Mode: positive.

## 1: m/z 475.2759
strong (>30%): 86.0966 [C5H12N+]
medium (5-30%): 89.0598 [C4H9O2+] 132.1020 [C6H14NO2+] 140.0708 [C7H10NO2+] 185.0924 [C8H13N2O3+] 187.1443 [C9H19N2O2+] 195.0765 [C9H11N2O3+] 213.0872 [C9H13N2O4+] 231.0976 [C9H15N2O5+] 245.1860 [C12H25N2O3+] 280.1655 [C14H22N3O3+] 308.1600 326.1711 [C15H24N3O5+]
weak (<5%): 133.0861 [C6H13O3+]
Call: Ion C21H39N4O8+, likely [M+H]+ of C21H38N4O8; structure open. Class: Polypeptides. Confidence 0.97. It comes off at 2.3 min.

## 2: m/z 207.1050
strong (>30%): 97.1012 [C7H13+] 125.0962 [C8H13O+ (CH6O2S lost)] 143.1068 [C8H15O2+ (CH4OS lost)]
medium (5-30%): 55.0183 [C3H3O+] 55.0547 [C4H7+] 69.0701 [C5H9+] 73.0287 [C3H5O2+] 81.0701 [C6H9+] 83.0857 [C6H11+] 84.9598 107.0855 [C8H11+] 143.0733 146.0601 189.0942 [C9H17O2S+ (H2O lost)]
Call: Ion C9H19O3S+, likely [M+H]+ of C9H18O3S; structure open. Confidence 0.95. It comes off at 2.4 min.
Ranked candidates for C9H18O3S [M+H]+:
C[S+]([O-])CCCCCCCC(=O)O (in silico), p=12%
none of these, p=88%

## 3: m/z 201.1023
strong (>30%): 159.0918 [C10H11N2+ (C2H2O lost)]
medium (5-30%): 132.0809 [C9H10N+ (C3H3NO lost)] 201.1024 [C12H13N2O+ (precursor)]
weak (<5%): 160.0757 [C10H10NO+ (C2H3N lost)] 160.0950
Call: Composition C12H13N2O+; not identified further. Confidence 0.99. It comes off at 2.3 min.

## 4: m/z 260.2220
strong (>30%): 260.2221 [C14H30NO3+ (precursor)]
medium (5-30%): 69.0702 [C5H9+] 81.0701 [C6H9+] 83.0857 [C6H11+] 86.0966 95.0856 [C7H11+] 97.1013 [C7H13+] 109.1013 [C8H13+] 123.1169 [C9H15+] 133.1013 [C10H13+] 165.1640 [C12H21+ (C2H9NO3 lost)] 183.1747 [C12H23O+ (C2H7NO2 lost)] 189.1640 [C14H21+ (H9NO3 lost)] 207.1747 [C14H23O+ (2 H2O + NH3 lost)]
Call: Composition C14H30NO3+; not identified further. Confidence 0.98. It comes off at 2.2 min.

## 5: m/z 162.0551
strong (>30%): 118.0652 [C8H8N+ (CO2 lost)] 162.0552 [C9H8NO2+ (precursor)]
medium (5-30%): 57.0704 89.0598 116.0495 [C8H6N+ (CH2O2 lost)] 134.0601 [C8H8NO+ (CO lost)] 144.0446 [C9H6NO+ (H2O lost)]
weak (<5%): 91.0543 [C7H7+ (C2HNO2 lost)] 119.0687 139.9822
Call: C9H7NO2, seen as [M+H]+. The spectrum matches Indole-3-carboxylic acid, O=C(O)c1c[nH]c2ccccc12 (MSI level 2). Compound class: Organoheterocyclic compounds / Indoles and derivatives. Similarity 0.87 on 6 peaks. It comes off at 2.2 min.

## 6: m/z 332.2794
strong (>30%): 95.0856 [C7H11+] 332.2794 [C18H38NO4+ (precursor)]
medium (5-30%): 67.0546 [C5H7+] 69.0702 [C5H9+] 81.0700 [C6H9+] 83.0857 [C6H11+] 109.1012 [C8H13+] 121.1012 [C9H13+] 123.1169 [C9H15+] 135.1169 [C10H15+] 219.2109 [C16H27+] 237.2213 [C16H29O+ (C2H9NO3 lost)] 279.2314 [C18H31O2+ (2 H2O + NH3 lost)] 314.2683 [C18H36NO3+ (H2O lost)]
Call: Composition C18H38NO4+; not identified further. Confidence 1.00. It comes off at 2.3 min.

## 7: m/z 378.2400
strong (>30%): 72.0811 [C4H10N+] 86.0965 [C5H12N+] 120.0809 [C8H10N+] 145.0972 [C6H13N2O2+] 185.1649 [C10H21N2O+] 233.1652 [C14H21N2O+]
medium (5-30%): 70.0655 [C4H8N+] 162.1239 [C6H16N3O2+] 190.1227 [C12H16NO+] 213.1594 [C11H21N2O2+] 219.1506 230.1573 261.1601 [C15H21N2O2+] 265.1553 [C14H21N2O3+]
Call: Ion C20H32N3O4+, likely [M+H]+ of C20H31N3O4; structure open. Confidence 0.97. It comes off at 2.2 min.
Ranked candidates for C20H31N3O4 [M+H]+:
Ile-Phe-Val, CCC(C)C(N)C(=O)NC(Cc1ccccc1)C(=O)NC(C(=O)O)C(C)C, p=23%
Leu-Phe-Val, CC(C)CC(N)C(=O)NC(Cc1ccccc1)C(=O)NC(C(=O)O)C(C)C, p=5%
Leu-Val-Phe, CC(C)CC(N)C(=O)NC(C(=O)NC(Cc1ccccc1)C(=O)O)C(C)C, p=4%
none of these, p=68%

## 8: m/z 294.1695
strong (>30%): 132.0808 [C9H10N+] 178.0864 [C10H12NO2+] 248.1644 [C15H22NO2+ (CH2O2 lost)] 294.1696 [C16H24NO4+ (precursor)]
medium (5-30%): 88.0394 [C3H6NO2+] 120.0808 [C8H10N+] 144.1020 [C7H14NO2+] 188.1434 [C13H18N+]
weak (<5%): 105.0698 [C8H9+] 179.0910 216.1388 [C14H18NO+ (C2H6O3 lost)]
Call: Composition C16H24NO4+; not identified further. Class: Carboxylic acids and derivatives. Confidence 1.00. It comes off at 2.3 min.

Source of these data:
Source given for the study: environmental samples
Instrument: Q Exactive
Preparation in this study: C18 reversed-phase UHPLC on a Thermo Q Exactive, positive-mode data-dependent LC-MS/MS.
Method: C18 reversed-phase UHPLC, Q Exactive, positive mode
Data set: EMP 500 Metabolomics
MassIVE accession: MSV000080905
